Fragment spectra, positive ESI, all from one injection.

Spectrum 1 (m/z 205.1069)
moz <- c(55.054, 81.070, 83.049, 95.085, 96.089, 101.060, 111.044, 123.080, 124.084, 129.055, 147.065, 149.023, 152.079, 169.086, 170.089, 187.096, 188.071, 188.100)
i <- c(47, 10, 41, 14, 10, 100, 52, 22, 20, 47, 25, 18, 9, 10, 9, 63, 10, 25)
assignment <- c("C4H7+ loss of C5H10O5", "C6H9+ loss of C3H8O5", "C5H7O+ loss of C4H10O4", "C7H11+ loss of C2H6O5", NA, "C5H9O2+ loss of C4H8O3", "C6H7O2+ loss of C3H10O3", "C8H11O+ loss of CH6O4", NA, "C6H9O3+ loss of C3H8O2", "C6H11O4+ loss of C3H6O", NA, NA, "C9H13O3+ loss of 2 H2O", NA, "C9H15O4+ loss of H2O", NA, NA)
Interpretation: C9H17O5+; most likely C9H16O5 as [M+H]+. No structure assigned. RT = 227 s

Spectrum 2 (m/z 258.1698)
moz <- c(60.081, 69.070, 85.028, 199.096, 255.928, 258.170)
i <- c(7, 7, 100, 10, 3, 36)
assignment <- c("C3H10N+ loss of C10H14O4", "C5H9+ loss of C8H15NO4", "C4H5O2+ loss of C9H19NO2", "C10H15O4+ loss of C3H9N", NA, "precursor")
Interpretation: CAR 6:1, C13H23NO4, [M+H]+; acylcarnitine by its class-specific fragments. RT = 228 s

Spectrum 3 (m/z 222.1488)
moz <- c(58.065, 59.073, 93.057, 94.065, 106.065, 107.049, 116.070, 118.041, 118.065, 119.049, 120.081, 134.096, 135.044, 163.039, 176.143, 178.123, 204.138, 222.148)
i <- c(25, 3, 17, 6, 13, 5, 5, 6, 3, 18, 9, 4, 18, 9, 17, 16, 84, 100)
assignment <- c("C3H8N+ loss of C10H12O2", NA, "C6H7N+•", "C6H8N+ loss of C7H12O2", "C7H8N+ loss of C6H12O2", "C7H7O+ loss of C6H13NO", "C5H10NO2+ loss of C8H10", NA, NA, "C8H7O+ loss of C5H13NO", "C8H10N+ loss of C5H10O2", "C9H12N+ loss of C4H8O2", "C8H7O2+ loss of C5H13N", NA, "C12H18N+ loss of CH2O2", "C11H16NO+ loss of C2H4O", "C13H18NO+ loss of H2O", "precursor")
Interpretation: Composition C13H20NO2+; not identified further. RT = 228 s

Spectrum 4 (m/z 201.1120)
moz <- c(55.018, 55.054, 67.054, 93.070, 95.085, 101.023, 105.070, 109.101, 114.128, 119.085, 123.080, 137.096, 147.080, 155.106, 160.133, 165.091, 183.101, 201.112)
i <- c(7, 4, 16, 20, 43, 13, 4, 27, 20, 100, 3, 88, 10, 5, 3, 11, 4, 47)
assignment <- c("C3H3O+ loss of C7H14O3", "C4H7+ loss of C6H10O4", "C5H7+ loss of C5H10O4", "C7H9+ loss of C3H8O4", "C7H11+ loss of C3H6O4", "C4H5O3+ loss of C6H12O", "C8H9+ loss of C2H8O4", "C8H13+ loss of C2H4O4", NA, "C9H11+ loss of CH6O4", NA, "C9H13O+ loss of CH2O2 + H2O", "C10H11O+ loss of 3 H2O", "C9H15O2+ loss of CH2O2", NA, "C10H13O2+ loss of 2 H2O", NA, "precursor")
Interpretation: Composition C10H17O4+; not identified further. RT = 228 s

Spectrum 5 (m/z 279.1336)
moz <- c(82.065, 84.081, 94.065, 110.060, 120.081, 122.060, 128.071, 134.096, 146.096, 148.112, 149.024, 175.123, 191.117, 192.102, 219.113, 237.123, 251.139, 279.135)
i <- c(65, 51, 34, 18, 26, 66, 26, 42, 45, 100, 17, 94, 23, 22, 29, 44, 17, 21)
assignment <- c("C5H8N+ loss of C9H11NO4", "C5H10N+ loss of C9H9NO4", "C6H8N+ loss of C8H11NO4", "C6H8NO+ loss of C8H11NO3", "C8H10N+ loss of C6H9NO4", "C7H8NO+ loss of C7H11NO3", "C6H10NO2+ loss of C8H9NO2", "C9H12N+ loss of C5H7NO4", "C10H12N+ loss of C4H7NO4", "C10H14N+ loss of C4H5NO4", "C8H5O3+ loss of C6H14N2O", "C11H15N2+ loss of C3H4O4", "C11H15N2O+ loss of C3H4O3", "C11H14NO2+ loss of C3H5NO2", "C12H15N2O2+ loss of C2H4O2", "C12H17N2O3+ loss of C2H2O", "C13H19N2O3+ loss of CO", "precursor")
Interpretation: Ion formula probably C14H19N2O4+. RT = 229 s

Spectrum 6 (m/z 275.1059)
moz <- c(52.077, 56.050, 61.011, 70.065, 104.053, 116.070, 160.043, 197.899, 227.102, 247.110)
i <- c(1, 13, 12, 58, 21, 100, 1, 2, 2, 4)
assignment <- c(NA, "C3H6N+", "C2H5S+", "C4H8N+", "C4H10NS+ loss of C7H9NO4", "C5H10NO2+ loss of C6H9NO2S", NA, NA, NA, "C10H19N2O3S+ loss of CO")
Interpretation: C11H19N2O4S+; most likely C11H18N2O4S as [M+H]+. No structure assigned. RT = 229 s.
Ranked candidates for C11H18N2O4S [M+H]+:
  0.23 CSCCC(NC=O)C(=O)N1CCCC1C(=O)O (in silico)
  0.77 not listed

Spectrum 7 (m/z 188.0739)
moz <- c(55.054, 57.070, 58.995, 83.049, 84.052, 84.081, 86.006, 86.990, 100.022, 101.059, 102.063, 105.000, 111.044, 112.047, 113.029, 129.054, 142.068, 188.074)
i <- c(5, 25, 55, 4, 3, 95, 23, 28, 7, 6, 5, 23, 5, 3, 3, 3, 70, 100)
assignment <- c("C4H7+ loss of C4H7NO2S", "C4H9+ loss of C4H5NO2S", "C2H3S+ loss of C6H11NO2", NA, NA, "C5H10N+ loss of C3H4O2S", "C3H4NS+ loss of C5H10O2", "C3H3OS+ loss of C5H11NO", "C4H6NS+ loss of C4H8O2", "C5H9O2+ loss of C3H5NS", NA, "C3H5O2S+ loss of C5H9N", "C6H7O2+ loss of C2H7NS", NA, NA, NA, "C7H12NS+ loss of CH2O2", "precursor")
Interpretation: C8H14NO2S+; most likely C8H13NO2S as [M+H]+. No structure assigned. RT = 230 s.
Ranked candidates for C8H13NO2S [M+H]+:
  0.34 2-butan-2-yl-4,5-dihydro-1,3-thiazole-4-carboxylic acid, CCC(C)C1=NC(C(=O)O)CS1
  0.11 CCCCC1=NC(C(=O)O)CS1 (in silico)
  0.55 not listed

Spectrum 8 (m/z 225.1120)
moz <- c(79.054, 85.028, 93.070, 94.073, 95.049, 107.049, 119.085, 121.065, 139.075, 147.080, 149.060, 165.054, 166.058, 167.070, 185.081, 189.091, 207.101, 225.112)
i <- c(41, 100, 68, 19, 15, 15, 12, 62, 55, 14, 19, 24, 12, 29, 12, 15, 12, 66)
assignment <- c("C6H7+ loss of C6H10O4", "C4H5O2+ loss of C8H12O2", "C7H9+ loss of C5H8O4", NA, "C6H7O+ loss of C6H10O3", "C7H7O+ loss of C5H10O3", "C9H11+ loss of C3H6O4", "C8H9O+ loss of C4H8O3", "C8H11O2+ loss of C4H6O2", "C10H11O+ loss of C2H6O3", "C9H9O2+ loss of C3H8O2", "C9H9O3+ loss of C3H8O", NA, "C9H11O3+ loss of C3H6O", "C9H13O4+ loss of C3H4", "C12H13O2+ loss of 2 H2O", "C12H15O3+ loss of H2O", "precursor")
Interpretation: Composition C12H17O4+; not identified further. RT = 230 s

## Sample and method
Organism: Mus musculus
Instrument: Q Exactive
Study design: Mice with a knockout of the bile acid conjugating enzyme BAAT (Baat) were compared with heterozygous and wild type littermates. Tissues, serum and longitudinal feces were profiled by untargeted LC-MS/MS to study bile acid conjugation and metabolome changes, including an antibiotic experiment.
Material: blood serum
Extract: 70% methanol
Data set: BAAT knockout mouse metabolome
MassIVE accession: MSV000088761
